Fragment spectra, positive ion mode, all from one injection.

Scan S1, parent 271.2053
81.0703 = 91 "C6H9+ (loss of C13H18O)"
84.9598 = 62
95.0856 = 99 "C7H11+ (loss of C12H16O)"
103.9544 = 59
105.0701 = 109 "C8H9+ (loss of C11H18O)"
107.0857 = 70 "C8H11+ (loss of C11H16O)"
119.0855 = 66 "C9H11+ (loss of C10H16O)"
131.0858 = 61 "C10H11+ (loss of C9H16O)"
135.1170 = 64 "C10H15+ (loss of C9H12O)"
145.1022 = 57 "C11H13+ (loss of C8H14O)"
147.1166 = 116 "C11H15+ (loss of C8H12O)"
149.1326 = 60 "C11H17+ (loss of C8H10O)"
157.1012 = 83 "C12H13+ (loss of C7H14O)"
161.1324 = 99 "C12H17+ (loss of C7H10O)"
173.1325 = 60 "C13H17+ (loss of C6H10O)"
192.9107 = 194
197.1325 = 59 "C15H17+ (loss of C4H10O)"
210.9217 = 57
211.1477 = 59 "C16H19+ (loss of C3H8O)"
213.1641 = 81 "C16H21+ (loss of C3H6O)"
238.9172 = 51
248.9008 = 65
253.1959 = 380 "C19H25+ (loss of H2O)"
271.2052 = 1000 "C19H27O+ precursor"
Annotation: Ion formula C19H27O+; adduct and structure open. Likely class: Steroids and steroid derivatives. tR 208 s.
Candidates, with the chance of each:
- androstanedione, CC12CCC3C(CCC4CC(=O)CCC43C)C1CCC2=O as [M+H-H2O]+: 30%
- CC12CCC3C(CCC4=CCC(O)CC43C)C1CCC2=O as [M+H-H2O]+: 11%
- CC12CCC3C(=CC=C4CCCCC43C)C1CCC2=O as [M+H]+: 11%
- CC12CCC3C(CCC4CC=CC(O)C43C)C1CCC2=O as [M+H-H2O]+: 6%
- none of these: 42%

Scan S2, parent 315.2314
69.0704 = 68 "C5H9+"
81.0704 = 78 "C6H9+"
85.0650 = 99 "C5H9O+"
93.0703 = 77 "C7H9+"
95.0859 = 121 "C7H11+"
105.0703 = 120 "C8H9+"
107.0492 = 62 "C7H7O+"
107.0856 = 107 "C8H11+"
109.1015 = 72 "C8H13+"
118.0054 = 57
119.0857 = 99 "C9H11+ (loss of C12H20O2)"
121.0644 = 69 "C8H9O+ (loss of C13H22O)"
121.1014 = 101 "C9H13+ (loss of C12H18O2)"
133.1011 = 86 "C10H13+ (loss of C11H18O2)"
145.1016 = 236 "C11H13+ (loss of C10H18O2)"
147.0809 = 265 "C10H11O+ (loss of C11H20O)"
147.1174 = 232 "C11H15+ (loss of C10H16O2)"
149.0973 = 133
149.1331 = 73 "C11H17+ (loss of C10H14O2)"
159.1171 = 87 "C12H15+ (loss of C9H16O2)"
171.0808 = 77 "C12H11O+ (loss of C9H20O)"
171.1168 = 65 "C13H15+ (loss of C8H16O2)"
175.1123 = 234 "C12H15O+ (loss of C9H16O)"
183.1177 = 59 "C14H15+ (loss of C7H16O2)"
189.1278 = 67 "C13H17O+ (loss of C8H14O)"
208.2532 = 62
209.1326 = 76
211.1486 = 75 "C16H19+ (loss of C5H12O2)"
227.1439 = 99 "C16H19O+ (loss of C5H12O)"
229.1785 = 61
251.1799 = 102 "C19H23+ (loss of C2H8O2)"
268.1791 = 73
269.1902 = 446 "C19H25O+ (loss of C2H6O)"
297.1870 = 101
297.2227 = 232 "C21H29O+ (loss of H2O)"
315.2328 = 1000 "C21H31O2+ precursor"
Annotation: Ion formula C21H31O2+; adduct and structure open. tR 208 s.

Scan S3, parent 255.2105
79.0547 = 24 "C6H7+ (loss of C13H20)"
81.0701 = 44 "C6H9+ (loss of C13H18)"
84.9599 = 48
91.9139 = 27
93.0699 = 47 "C7H9+ (loss of C12H18)"
95.0853 = 44 "C7H11+ (loss of C12H16)"
96.0124 = 21
105.0699 = 96 "C8H9+ (loss of C11H18)"
107.0855 = 45 "C8H11+ (loss of C11H16)"
109.1012 = 88 "C8H13+ (loss of C11H14)"
113.0239 = 28
119.0852 = 42 "C9H11+ (loss of C10H16)"
121.1014 = 101 "C9H13+ (loss of C10H14)"
131.0857 = 58 "C10H11+ (loss of C9H16)"
133.1015 = 55 "C10H13+ (loss of C9H14)"
135.1171 = 44 "C10H15+ (loss of C9H12)"
145.1013 = 134 "C11H13+ (loss of C8H14)"
147.1169 = 50 "C11H15+ (loss of C8H12)"
157.1010 = 30 "C12H13+ (loss of C7H14)"
158.9275 = 29
159.1171 = 140 "C12H15+ (loss of C7H12)"
161.1330 = 45 "C12H17+ (loss of C7H10)"
171.1172 = 29 "C13H15+ (loss of C6H12)"
173.1324 = 102 "C13H17+ (loss of C6H10)"
185.1325 = 30 "C14H17+ (loss of C5H10)"
187.1486 = 32 "C14H19+ (loss of C5H8)"
199.1478 = 94 "C15H19+ (loss of C4H8)"
204.9341 = 40
213.1650 = 28
214.9169 = 28
227.1813 = 32
232.9285 = 134
250.9399 = 29
255.2107 = 1000 "C19H27+ precursor"
Annotation: Ion formula C19H27+; adduct and structure open. tR 212 s.
Candidates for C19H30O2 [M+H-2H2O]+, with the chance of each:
- CC12C=CCC1C1C(O)CC3CC(O)CCC3(C)C1CC2: 8%
- CC12C=CC3C(CCC4CC(O)CCC43C)C1CCC2O: 5%
- Cetadiol, CC12CCC3C(CC=C4CC(O)CCC43C)C1CC(O)C2: 3%
- none of these: 84%

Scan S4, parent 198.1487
55.0550 = 160 "C4H7+ (loss of C7H13NO2)"
69.0704 = 84 "C5H9+ (loss of C6H11NO2)"
73.8941 = 30
74.0971 = 235 "C4H12N+ (loss of C7H8O2)"
83.0857 = 597 "C6H11+ (loss of C5H9NO2)"
91.0543 = 865 "C7H7+ (loss of C4H13NO2)"
93.0698 = 60 "C7H9+ (loss of C4H11NO2)"
100.0758 = 133 "C5H10NO+ (loss of C6H10O)"
103.9479 = 32
107.0859 = 60 "C8H11+ (loss of C3H9NO2)"
109.1027 = 41
115.9642 = 285
116.9622 = 38
126.0914 = 1000 "C7H12NO+ (loss of C4H8O)"
127.0951 = 45
133.9031 = 36
134.9728 = 50
135.1174 = 167 "C10H15+ (loss of CH5NO2)"
152.0536 = 210
152.1438 = 84 "C10H18N+ (loss of CH2O2)"
153.1276 = 55 "C10H17O+ (loss of CH3NO)"
170.1551 = 55 "C10H20NO+ (loss of CO)"
180.0481 = 60
198.1497 = 279 "C11H20NO2+ precursor"
Annotation: Ion formula C11H20NO2+; adduct and structure open. tR 213 s.

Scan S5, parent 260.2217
55.0548 = 33
59.8883 = 36
70.0655 = 45 "C4H8N+ (loss of C10H22O3)"
81.0701 = 72 "C6H9+ (loss of C8H21NO3)"
83.0857 = 71 "C6H11+ (loss of C8H19NO3)"
93.0699 = 38
95.0856 = 52 "C7H11+ (loss of C7H19NO3)"
97.1010 = 54 "C7H13+ (loss of C7H17NO3)"
100.8539 = 37
107.0857 = 53 "C8H11+ (loss of C6H19NO3)"
109.1013 = 91 "C8H13+ (loss of C6H17NO3)"
119.0860 = 71 "C9H11+ (loss of C5H19NO3)"
133.1008 = 48 "C10H13+ (loss of C4H17NO3)"
145.0223 = 40
159.1151 = 54
207.1746 = 46 "C14H23O+ (loss of 2 H2O + NH3)"
215.1804 = 70
224.2013 = 1000 "C14H26NO+ (loss of 2 H2O)"
237.9076 = 44
242.2118 = 950 "C14H28NO2+ (loss of H2O)"
243.2146 = 53
260.2223 = 497 "C14H30NO3+ precursor"
Annotation: Likely formula C14H29NO3 ([M+H]+, ion C14H30NO3+). Likely class: Fatty Acyls. tR 213 s.

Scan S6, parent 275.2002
54.9229 = 92
81.0701 = 150 "C6H9+ (loss of C12H18O2)"
86.0667 = 119
93.0700 = 121 "C7H9+ (loss of C11H18O2)"
95.0854 = 568 "C7H11+ (loss of C11H16O2)"
97.0647 = 171 "C6H9O+ (loss of C12H18O)"
105.0702 = 178 "C8H9+ (loss of C10H18O2)"
107.0856 = 204 "C8H11+ (loss of C10H16O2)"
109.1012 = 152 "C8H13+ (loss of C10H14O2)"
119.0856 = 272 "C9H11+ (loss of C9H16O2)"
121.1015 = 417 "C9H13+ (loss of C9H14O2)"
131.0855 = 160 "C10H11+ (loss of C8H16O2)"
133.1010 = 195 "C10H13+ (loss of C8H14O2)"
145.1009 = 131 "C11H13+ (loss of C7H14O2)"
147.1168 = 271 "C11H15+ (loss of C7H12O2)"
159.1162 = 167 "C12H15+ (loss of C6H12O2)"
169.1010 = 159
169.1471 = 112
171.1174 = 278 "C13H15+ (loss of C5H12O2)"
173.1329 = 644 "C13H17+ (loss of C5H10O2)"
229.1595 = 489 "C16H21O+ (loss of C2H6O)"
229.1954 = 761 "C17H25+ (loss of CH2O2)"
239.1797 = 123 "C18H23+ (loss of 2 H2O)"
275.1996 = 1000 "C18H27O2+ precursor"
Annotation: Ion formula C18H27O2+; adduct and structure open. tR 214 s.

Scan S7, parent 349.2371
79.0544 = 61 "C6H7+"
81.0701 = 183 "C6H9+"
93.0700 = 85 "C7H9+"
95.0855 = 193 "C7H11+"
105.0701 = 71 "C8H9+"
107.0855 = 179 "C8H11+"
109.1013 = 48 "C8H13+"
117.0699 = 73 "C9H9+"
121.1014 = 163 "C9H13+"
131.0854 = 149 "C10H11+"
133.1011 = 70 "C10H13+"
135.1169 = 154 "C10H15+"
145.1009 = 64 "C11H13+"
147.1167 = 168 "C11H15+"
149.0966 = 56 "C10H13O+"
159.1171 = 206 "C12H15+ (loss of C9H18O4)"
161.0955 = 46 "C11H13O+ (loss of C10H20O3)"
163.1119 = 74 "C11H15O+ (loss of C10H18O3)"
171.1168 = 64 "C13H15+ (loss of C8H18O4)"
173.1334 = 70 "C13H17+ (loss of C8H16O4)"
197.1334 = 51
199.1477 = 51 "C15H19+ (loss of C6H14O4)"
215.1781 = 49
225.1639 = 71
243.1747 = 155 "C17H23O+ (loss of C4H10O3)"
271.1706 = 51
283.2058 = 50 "C20H27O+ (loss of CH6O3)"
285.1849 = 62 "C19H25O2+ (loss of C2H8O2)"
289.1803 = 219 "C18H25O3+ (loss of C3H8O)"
295.2057 = 227 "C21H27O+ (loss of 3 H2O)"
303.1954 = 55 "C19H27O3+ (loss of C2H6O)"
313.2159 = 224 "C21H29O2+ (loss of 2 H2O)"
319.2292 = 49
331.1899 = 134
331.2270 = 80 "C21H31O3+ (loss of H2O)"
349.2378 = 1000 "C21H33O4+ precursor"
Annotation: Ion formula C21H33O4+; adduct and structure open. tR 215 s.

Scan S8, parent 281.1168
105.0700 = 44 "C8H9+ (loss of C10H8O3)"
107.0493 = 69 "C7H7O+ (loss of C11H10O2)"
133.0648 = 1000 "C9H9O+ (loss of C9H8O2)"
149.0602 = 109 "C9H9O2+ (loss of C9H8O)"
245.0958 = 75 "C18H13O+ (loss of 2 H2O)"
263.1069 = 148 "C18H15O2+ (loss of H2O)"
281.1162 = 246 "C18H17O3+ precursor"
Annotation: Ion formula C18H17O3+; adduct and structure open. Likely class: Furanoid lignans. tR 216 s.
Candidates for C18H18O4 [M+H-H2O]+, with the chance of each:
- Enterolactone, O=C1OCC(Cc2cccc(O)c2)C1Cc1cccc(O)c1: 30%
- none of these: 70%

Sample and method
Sample origin: Rattus norvegicus
Instrument: Q Exactive
Preparation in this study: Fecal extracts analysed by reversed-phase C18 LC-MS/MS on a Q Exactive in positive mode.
Study design: Fecal metabolomics of rats on a control or prebiotic diet, housed under normal light-dark cycles (NLD) or chronic disruption of rhythms (CDR), with sleep disruption (SD) or home cage (HC) conditions. The study asks how diet and circadian disruption change the gut metabolome.
Run details: treatment: control diet; material: feces; setting: normal light-dark cycle
Project: ONR Primary - Rat - fecal
